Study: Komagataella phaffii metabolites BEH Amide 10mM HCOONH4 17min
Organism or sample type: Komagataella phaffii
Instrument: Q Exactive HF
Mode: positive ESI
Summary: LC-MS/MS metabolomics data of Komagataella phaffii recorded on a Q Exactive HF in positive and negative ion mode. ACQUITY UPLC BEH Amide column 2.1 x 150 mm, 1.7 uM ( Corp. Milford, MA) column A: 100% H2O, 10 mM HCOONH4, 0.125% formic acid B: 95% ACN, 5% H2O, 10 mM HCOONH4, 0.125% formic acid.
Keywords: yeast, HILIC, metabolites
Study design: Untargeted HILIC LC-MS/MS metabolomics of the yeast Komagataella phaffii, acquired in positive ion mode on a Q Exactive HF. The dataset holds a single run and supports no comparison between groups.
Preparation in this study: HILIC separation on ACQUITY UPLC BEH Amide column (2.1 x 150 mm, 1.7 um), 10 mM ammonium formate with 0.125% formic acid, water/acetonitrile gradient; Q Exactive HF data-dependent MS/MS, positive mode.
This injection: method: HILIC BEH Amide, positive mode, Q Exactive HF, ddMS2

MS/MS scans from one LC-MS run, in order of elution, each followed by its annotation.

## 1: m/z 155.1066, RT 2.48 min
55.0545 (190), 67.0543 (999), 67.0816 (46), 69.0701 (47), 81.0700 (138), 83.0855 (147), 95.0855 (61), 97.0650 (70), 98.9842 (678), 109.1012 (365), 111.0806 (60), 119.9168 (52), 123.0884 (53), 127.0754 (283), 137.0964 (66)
Ion C9H15O2+, likely [M+H]+ of C9H14O2; structure open. Estimated probability 0.94.
Peaks:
- 137.0964 C9H13O+
- 127.0754 C7H11O2+
- 111.0806 C7H11O+
- 109.1012 C8H13+
- 97.0650 C6H9O+
- 95.0855 C7H11+
- 83.0855 C6H11+
- 81.0700 C6H9+
- 69.0701 C5H9+
- 67.0543 C5H7+
- 55.0545 C4H7+

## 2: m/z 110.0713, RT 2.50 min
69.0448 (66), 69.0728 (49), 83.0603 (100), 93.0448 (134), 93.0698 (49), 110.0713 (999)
The ion is C5H8N3+. Estimated probability 1.00.
Peaks:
- 110.0713 C5H8N3+ (precursor)
- 93.0448 C5H5N2+
- 83.0603 C4H7N2+
- 69.0448 C3H5N2+

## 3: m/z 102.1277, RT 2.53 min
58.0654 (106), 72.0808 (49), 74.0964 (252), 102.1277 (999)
Ion C6H16N+, likely [M+H]+ of C6H15N; structure open. Estimated probability 0.92.
Possible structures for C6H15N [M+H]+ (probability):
- 0.45 Triethylamine, CCN(CC)CC
- 0.55 none of these
Peaks:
- 102.1277 C6H16N+ (precursor)
- 74.0964 C4H12N+
- 72.0808 C4H10N+
- 58.0654 C3H8N+

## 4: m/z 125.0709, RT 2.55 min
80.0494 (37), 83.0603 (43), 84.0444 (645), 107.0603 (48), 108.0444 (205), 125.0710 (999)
The ion is C6H9N2O+. Estimated probability 1.00.
Peaks:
- 125.0710 C6H9N2O+ (precursor)
- 108.0444 C6H6NO+
- 107.0603 C6H7N2+
- 84.0444 C4H6NO+
- 83.0603 C4H7N2+
- 80.0494 C5H6N+

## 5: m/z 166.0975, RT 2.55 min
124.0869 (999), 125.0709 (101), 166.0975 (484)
Ion C8H12N3O+, likely [M+H]+ of C8H11N3O; structure open. Estimated probability 0.99.
Possible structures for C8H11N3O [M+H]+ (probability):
- 0.08 N-(2,5-dimethylpyrimidin-4-yl)acetamide, CC(=O)Nc1nc(C)ncc1C (in silico)
- 0.06 N-(2,6-dimethylpyrimidin-4-yl)acetamide, CC(=O)Nc1cc(C)nc(C)n1 (in silico)
- 0.06 N-(4,6-dimethylpyrimidin-2-yl)acetamide, CC(=O)Nc1nc(C)cc(C)n1
- 0.80 none of these
Peaks:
- 166.0975 C8H12N3O+ (precursor)
- 125.0709 C6H9N2O+
- 124.0869 C6H10N3+

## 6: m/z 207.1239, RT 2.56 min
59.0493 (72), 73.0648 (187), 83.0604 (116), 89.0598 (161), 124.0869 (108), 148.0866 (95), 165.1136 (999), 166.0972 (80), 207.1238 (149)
The ion is C10H15N4O+. Estimated probability 0.99.
Peaks:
- 207.1238 C10H15N4O+ (precursor)
- 166.0972 C8H12N3O+
- 165.1136 C8H13N4+
- 148.0866 C8H10N3+
- 124.0869 C6H10N3+
- 83.0604 C4H7N2+
- 73.0648 C4H9O+
- 59.0493 C3H7O+

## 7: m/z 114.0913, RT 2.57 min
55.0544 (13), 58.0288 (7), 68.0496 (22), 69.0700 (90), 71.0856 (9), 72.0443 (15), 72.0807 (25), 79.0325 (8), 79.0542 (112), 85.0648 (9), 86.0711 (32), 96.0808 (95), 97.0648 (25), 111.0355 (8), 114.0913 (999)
Ion C6H12NO+, likely [M+H]+ of C6H11NO; structure open. Estimated probability 0.87.
Possible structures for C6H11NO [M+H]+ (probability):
- 0.35 Caprolactam, OC1=NCCCCC1
- 0.65 none of these
Peaks:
- 114.0913 C6H12NO+ (precursor)
- 97.0648 C6H9O+
- 96.0808 C6H10N+
- 85.0648 C5H9O+
- 79.0542 C6H7+
- 72.0807 C4H10N+
- 72.0443 C3H6NO+
- 71.0856 C5H11+
- 69.0700 C5H9+
- 68.0496 C4H6N+
- 58.0288 C2H4NO+
- 55.0544 C4H7+

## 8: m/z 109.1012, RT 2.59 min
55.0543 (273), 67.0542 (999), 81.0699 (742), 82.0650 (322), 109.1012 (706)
The ion is C8H13+. Estimated probability 1.00.
Peaks:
- 109.1012 C8H13+ (precursor)
- 81.0699 C6H9+
- 67.0542 C5H7+
- 55.0543 C4H7+

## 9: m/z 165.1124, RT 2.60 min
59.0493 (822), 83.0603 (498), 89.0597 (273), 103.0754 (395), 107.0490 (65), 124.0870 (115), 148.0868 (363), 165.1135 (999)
The ion is C7H17O4+. Likely class: Organooxygen compounds. Estimated probability 0.98.
Peaks:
- 165.1135 C7H17O4+ (precursor)
- 103.0754 C5H11O2+
- 89.0597 C4H9O2+
- 59.0493 C3H7O+

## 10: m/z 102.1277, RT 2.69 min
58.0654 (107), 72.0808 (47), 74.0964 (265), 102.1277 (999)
Ion C6H16N+, likely [M+H]+ of C6H15N; structure open. Likely class: Organonitrogen compounds. Estimated probability 0.92.
Possible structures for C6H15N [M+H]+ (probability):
- 0.45 Triethylamine, CCN(CC)CC
- 0.55 none of these
Peaks:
- 102.1277 C6H16N+ (precursor)
- 74.0964 C4H12N+
- 72.0808 C4H10N+
- 58.0654 C3H8N+

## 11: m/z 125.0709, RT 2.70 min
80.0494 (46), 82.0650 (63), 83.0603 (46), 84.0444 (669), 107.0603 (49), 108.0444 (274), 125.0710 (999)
The ion is C6H9N2O+. Estimated probability 1.00.
Peaks:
- 125.0710 C6H9N2O+ (precursor)
- 108.0444 C6H6NO+
- 107.0603 C6H7N2+
- 84.0444 C4H6NO+
- 83.0603 C4H7N2+
- 82.0650 C5H8N+
- 80.0494 C5H6N+

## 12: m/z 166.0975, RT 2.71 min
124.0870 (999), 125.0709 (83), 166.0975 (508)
Ion C8H12N3O+, likely [M+H]+ of C8H11N3O; structure open. Likely class: Organonitrogen compounds. Estimated probability 0.99.
Possible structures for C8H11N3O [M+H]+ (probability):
- 0.05 N-(4,6-dimethylpyrimidin-2-yl)acetamide, CC(=O)Nc1nc(C)cc(C)n1
- 0.05 N-(2,5-dimethylpyrimidin-4-yl)acetamide, CC(=O)Nc1nc(C)ncc1C (in silico)
- 0.90 none of these
Peaks:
- 166.0975 C8H12N3O+ (precursor)
- 125.0709 C6H9N2O+
- 124.0870 C6H10N3+

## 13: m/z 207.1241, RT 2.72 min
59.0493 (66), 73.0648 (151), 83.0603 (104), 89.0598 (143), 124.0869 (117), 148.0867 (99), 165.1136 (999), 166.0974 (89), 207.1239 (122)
The ion is C10H15N4O+. Estimated probability 0.99.
Peaks:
- 207.1239 C10H15N4O+ (precursor)
- 166.0974 C8H12N3O+
- 165.1136 C8H13N4+
- 148.0867 C8H10N3+
- 124.0869 C6H10N3+
- 83.0603 C4H7N2+
- 73.0648 C4H9O+
- 59.0493 C3H7O+

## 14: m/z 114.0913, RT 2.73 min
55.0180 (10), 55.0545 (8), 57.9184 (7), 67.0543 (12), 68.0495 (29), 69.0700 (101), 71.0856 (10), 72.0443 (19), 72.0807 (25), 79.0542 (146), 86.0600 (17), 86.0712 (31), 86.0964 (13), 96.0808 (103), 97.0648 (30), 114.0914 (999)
The ion is C6H12NO+. Estimated probability 1.00.
Peaks:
- 114.0914 C6H12NO+ (precursor)
- 97.0648 C6H9O+
- 96.0808 C6H10N+
- 86.0964 C5H12N+
- 86.0600 C4H8NO+
- 79.0542 C6H7+
- 72.0807 C4H10N+
- 72.0443 C3H6NO+
- 71.0856 C5H11+
- 69.0700 C5H9+
- 68.0495 C4H6N+
- 67.0543 C5H7+
- 55.0545 C4H7+
- 55.0180 C3H3O+

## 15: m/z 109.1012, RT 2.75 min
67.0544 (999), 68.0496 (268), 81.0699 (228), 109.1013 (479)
The ion is C8H13+. Estimated probability 0.98.
Peaks:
- 109.1013 C8H13+ (precursor)
- 81.0699 C6H9+
- 67.0544 C5H7+

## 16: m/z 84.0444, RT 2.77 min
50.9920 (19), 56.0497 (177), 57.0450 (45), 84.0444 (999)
Ion C4H6NO+, likely [M+H]+ of C4H5NO; structure open. Estimated probability 0.90.
Possible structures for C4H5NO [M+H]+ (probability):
- 0.06 allyl isocyanate, C=CCN=C=O
- 0.04 3-methylideneazetidin-2-one, C=C1CNC1=O
- 0.90 none of these
Peaks:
- 84.0444 C4H6NO+ (precursor)
- 56.0497 C3H6N+

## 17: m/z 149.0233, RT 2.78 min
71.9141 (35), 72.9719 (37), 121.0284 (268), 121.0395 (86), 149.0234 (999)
The ion is C8H5O3+. Estimated probability 0.99.
Peaks:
- 149.0234 C8H5O3+ (precursor)
- 121.0284 C7H5O2+

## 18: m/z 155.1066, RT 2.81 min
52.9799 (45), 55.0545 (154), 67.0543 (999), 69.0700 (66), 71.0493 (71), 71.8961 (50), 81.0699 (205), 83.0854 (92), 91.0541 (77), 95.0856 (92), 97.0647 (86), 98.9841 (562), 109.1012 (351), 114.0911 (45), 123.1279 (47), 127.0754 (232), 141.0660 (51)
Ion C9H15O2+, likely [M+H]+ of C9H14O2; structure open. Estimated probability 0.94.
Peaks:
- 127.0754 C7H11O2+
- 109.1012 C8H13+
- 97.0647 C6H9O+
- 95.0856 C7H11+
- 91.0541 C7H7+
- 83.0854 C6H11+
- 81.0699 C6H9+
- 71.0493 C4H7O+
- 69.0700 C5H9+
- 67.0543 C5H7+
- 55.0545 C4H7+

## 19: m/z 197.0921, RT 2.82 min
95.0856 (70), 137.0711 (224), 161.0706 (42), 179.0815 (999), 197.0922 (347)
Ion C9H13N2O3+, likely [M+H]+ of C9H12N2O3; structure open. Estimated probability 0.82.
Peaks:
- 197.0922 C9H13N2O3+ (precursor)
- 179.0815 C9H11N2O2+
- 161.0706 C9H9N2O+
- 137.0711 C7H9N2O+
- 95.0856 C7H11+

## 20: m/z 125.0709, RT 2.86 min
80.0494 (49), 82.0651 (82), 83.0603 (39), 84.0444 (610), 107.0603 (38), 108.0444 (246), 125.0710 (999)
The ion is C6H9N2O+. Estimated probability 1.00.
Peaks:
- 125.0710 C6H9N2O+ (precursor)
- 108.0444 C6H6NO+
- 107.0603 C6H7N2+
- 84.0444 C4H6NO+
- 83.0603 C4H7N2+
- 82.0651 C5H8N+
- 80.0494 C5H6N+

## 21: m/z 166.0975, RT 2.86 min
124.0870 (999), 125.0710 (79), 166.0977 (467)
Ion C8H12N3O+, likely [M+H]+ of C8H11N3O; structure open. Estimated probability 0.85.
Peaks:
- 166.0977 C8H12N3O+ (precursor)
- 125.0710 C6H9N2O+
- 124.0870 C6H10N3+

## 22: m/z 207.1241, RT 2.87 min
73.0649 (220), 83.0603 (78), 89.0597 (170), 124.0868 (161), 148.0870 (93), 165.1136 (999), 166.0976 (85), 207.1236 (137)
The ion is C10H15N4O+. Estimated probability 0.99.
Peaks:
- 207.1236 C10H15N4O+ (precursor)
- 166.0976 C8H12N3O+
- 165.1136 C8H13N4+
- 148.0870 C8H10N3+
- 124.0868 C6H10N3+
- 83.0603 C4H7N2+
- 73.0649 C4H9O+

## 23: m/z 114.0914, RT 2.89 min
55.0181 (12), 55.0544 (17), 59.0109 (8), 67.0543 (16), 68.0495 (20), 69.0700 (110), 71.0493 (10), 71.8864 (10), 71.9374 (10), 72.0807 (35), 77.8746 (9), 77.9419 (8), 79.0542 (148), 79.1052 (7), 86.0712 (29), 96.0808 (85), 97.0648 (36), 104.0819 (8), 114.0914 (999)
The ion is C6H12NO+. Estimated probability 1.00.
Peaks:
- 114.0914 C6H12NO+ (precursor)
- 97.0648 C6H9O+
- 96.0808 C6H10N+
- 79.0542 C6H7+
- 72.0807 C4H10N+
- 71.0493 C4H7O+
- 69.0700 C5H9+
- 68.0495 C4H6N+
- 67.0543 C5H7+
- 55.0544 C4H7+
- 55.0181 C3H3O+

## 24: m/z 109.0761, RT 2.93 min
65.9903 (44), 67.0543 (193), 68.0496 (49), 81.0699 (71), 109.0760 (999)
Ion C6H9N2+, likely [M+H]+ of C6H8N2; structure open. Estimated probability 0.98.
Possible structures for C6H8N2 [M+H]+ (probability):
- 0.19 2,6-dimethylpyrazine, Cc1cncc(C)n1
- 0.07 2,4-dimethylpyrimidine, Cc1ccnc(C)n1
- 0.06 2,5-dimethylpyrazine, Cc1cnc(C)cn1
- 0.03 2,3-dimethylpyrazine, Cc1nccnc1C
- 0.65 none of these
Peaks:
- 109.0760 C6H9N2+ (precursor)
- 68.0496 C4H6N+
- 67.0543 C5H7+

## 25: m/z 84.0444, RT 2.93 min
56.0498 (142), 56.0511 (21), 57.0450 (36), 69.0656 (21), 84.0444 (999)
Ion C4H6NO+, likely [M+H]+ of C4H5NO; structure open. Estimated probability 0.90.
Peaks:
- 84.0444 C4H6NO+ (precursor)
- 56.0498 C3H6N+
